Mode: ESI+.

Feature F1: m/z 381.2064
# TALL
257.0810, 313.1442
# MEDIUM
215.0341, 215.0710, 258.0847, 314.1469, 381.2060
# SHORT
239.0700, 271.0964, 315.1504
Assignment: Tentative composition C24H29O4+. Likely class: Coumarins and derivatives. Confidence 0.87. It comes off at 561 s.
Assigned peaks: 215.0341 C12H7O4+ | 215.0710 C13H11O3+ | 257.0810 C15H13O4+ | 313.1442 C19H21O4+ (C5H8 lost) | 381.2060 C24H29O4+ (precursor)

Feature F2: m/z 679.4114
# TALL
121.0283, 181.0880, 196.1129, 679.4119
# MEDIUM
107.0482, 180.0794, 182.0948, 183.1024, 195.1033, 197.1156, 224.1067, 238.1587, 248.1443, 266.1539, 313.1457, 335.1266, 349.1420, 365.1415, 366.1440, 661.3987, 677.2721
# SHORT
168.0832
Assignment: C36H52FN8O4+ fits the precursor and fragments; [M+H]+ of C36H51FN8O4. Structure not assigned. It comes off at 566 s.
Assigned peaks: 121.0283 C7H5O2+ | 224.1067 C15H14NO+ | 238.1587 C17H20N+ | 266.1539 C18H20NO+ | 365.1415 C20H18FN4O2+ | 661.3987 C36H50FN8O3+ (H2O lost) | 679.4119 C36H52FN8O4+ (precursor)

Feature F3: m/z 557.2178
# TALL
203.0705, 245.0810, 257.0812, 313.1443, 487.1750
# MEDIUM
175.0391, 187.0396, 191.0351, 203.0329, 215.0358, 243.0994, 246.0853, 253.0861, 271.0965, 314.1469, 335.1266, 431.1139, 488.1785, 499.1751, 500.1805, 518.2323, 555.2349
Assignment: C33H33O8+; most likely C33H32O8 as [M+H]+. No structure assigned. Confidence 0.96. It comes off at 568 s.
Assigned peaks: 175.0391 C10H7O3+ | 187.0396 C11H7O3+ | 203.0705 C12H11O3+ | 245.0810 C14H13O4+ | 253.0861 C16H13O3+ | 257.0812 C15H13O4+ | 271.0965 C16H15O4+ | 313.1443 C19H21O4+ | 431.1139 C25H19O7+ | 487.1750 C29H27O7+ (C4H6O lost) | 499.1751 C30H27O7+ (C3H6O lost)

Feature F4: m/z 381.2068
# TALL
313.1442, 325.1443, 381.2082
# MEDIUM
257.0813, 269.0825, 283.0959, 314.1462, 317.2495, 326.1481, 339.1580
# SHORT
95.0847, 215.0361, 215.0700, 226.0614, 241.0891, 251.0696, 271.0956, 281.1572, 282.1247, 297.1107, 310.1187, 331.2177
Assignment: C24H29O4+; most likely C24H28O4 as [M+H]+. No structure assigned. Confidence 0.92. It comes off at 598 s.
Assigned peaks: 257.0813 C15H13O4+ | 283.0959 C17H15O4+ (C7H14 lost) | 313.1442 C19H21O4+ (C5H8 lost) | 325.1443 C20H21O4+ (C4H8 lost) | 381.2082 C24H29O4+ (precursor)

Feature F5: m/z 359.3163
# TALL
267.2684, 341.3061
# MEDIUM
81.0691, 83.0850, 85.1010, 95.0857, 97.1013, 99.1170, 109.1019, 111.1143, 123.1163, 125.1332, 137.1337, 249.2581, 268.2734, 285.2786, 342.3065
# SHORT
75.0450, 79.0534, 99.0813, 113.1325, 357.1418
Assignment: C21H42O4, [M+H]+: MG 18:0 or an isomer (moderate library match). Compound class: monoacylglycerol. It comes off at 617 s.
Assigned peaks: 75.0450 C3H7O2+ | 81.0691 C6H9+ | 83.0850 C6H11+ | 85.1010 C6H13+ | 95.0857 C7H11+ | 97.1013 C7H13+ | 99.0813 C6H11O+ | 99.1170 C7H15+ | 109.1019 C8H13+ | 123.1163 C9H15+ | 125.1332 C9H17+ | 249.2581 C18H33+ | 267.2684 C18H35O+ (C3H8O3 lost) | 285.2786 C18H37O2+ (C3H6O2 lost) | 341.3061 C21H41O3+ (H2O lost)

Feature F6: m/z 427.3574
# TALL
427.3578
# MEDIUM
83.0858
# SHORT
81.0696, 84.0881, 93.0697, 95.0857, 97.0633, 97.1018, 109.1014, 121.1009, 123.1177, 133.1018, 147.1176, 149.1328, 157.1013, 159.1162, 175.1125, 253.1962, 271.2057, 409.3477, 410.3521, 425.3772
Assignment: Composition C29H47O2+; not identified further. Likely class: Steroids and steroid derivatives. Confidence 1.00. It comes off at 675 s.
Assigned peaks: 81.0696 C6H9+ | 83.0858 C6H11+ | 93.0697 C7H9+ | 95.0857 C7H11+ | 97.1018 C7H13+ | 109.1014 C8H13+ | 121.1009 C9H13+ | 123.1177 C9H15+ | 133.1018 C10H13+ | 147.1176 C11H15+ | 149.1328 C11H17+ | 157.1013 C12H13+ | 159.1162 C12H15+ | 175.1125 C12H15O+ | 253.1962 C19H25+ | 271.2057 C19H27O+ | 409.3477 C29H45O+ (H2O lost) | 427.3578 C29H47O2+ (precursor)

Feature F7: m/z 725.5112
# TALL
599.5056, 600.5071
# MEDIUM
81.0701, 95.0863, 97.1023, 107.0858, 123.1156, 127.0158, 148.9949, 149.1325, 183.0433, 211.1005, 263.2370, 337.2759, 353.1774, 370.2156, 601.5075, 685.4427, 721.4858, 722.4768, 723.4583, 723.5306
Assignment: C41H74O8P+; most likely C41H73O8P as [M+H]+. No structure assigned. Likely class: Glycerophospholipids. Confidence 0.96. It comes off at 752 s.
Assigned peaks: 81.0701 C6H9+ | 95.0863 C7H11+ | 107.0858 C8H11+ | 127.0158 C2H8O4P+ | 149.1325 C11H17+ | 183.0433 C12H7O2+ | 263.2370 C18H31O+ | 599.5056 C39H67O4+
Possible structures for C41H73O8P [M+H]+ (probability): CCCCCC=CCC=CCCCCCCCC(=O)OCC(COP(=O)(O)OCC)OC(=O)CCCCCCCC=CCC=CCCCCC, p=21% | CCC=CCC=CCC=CCCCCCC(=O)OC(COC(=O)CCCCCCCCCC=CCCCCCCCC)COP(=O)(O)OCC, p=7% | CCCC=CCC=CCCCCCCCC(=O)OCC(COP(=O)(O)OCC)OC(=O)CCCCCCCCCC=CCC=CCCCCC, p=3% | none of these, p=69%

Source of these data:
Organism: Citrus sinensis
Instrument: maXis 4G
Preparation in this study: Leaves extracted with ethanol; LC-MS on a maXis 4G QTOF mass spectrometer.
Material: leaf
Method: maXis 4G LC-MS
Extract: ethanol
Project: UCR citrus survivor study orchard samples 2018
